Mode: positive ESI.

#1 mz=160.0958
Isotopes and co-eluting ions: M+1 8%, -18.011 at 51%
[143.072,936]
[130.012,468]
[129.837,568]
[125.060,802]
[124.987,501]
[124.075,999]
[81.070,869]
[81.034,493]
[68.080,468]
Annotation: Composition C7H14NO3+; not identified further. Estimated probability 0.90. RT = 48 s Energy setting: 10.
Peak formulas, by exact mass: 81.034 = C5H5O+ loss of C2H9NO2 | 81.070 = C6H9+ loss of CH5NO3 | 124.075 = C7H10NO+ loss of 2 H2O | 125.060 = C7H9O2+ loss of H2O + NH3

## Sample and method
MS platform: Waters SYNAPT G2-S
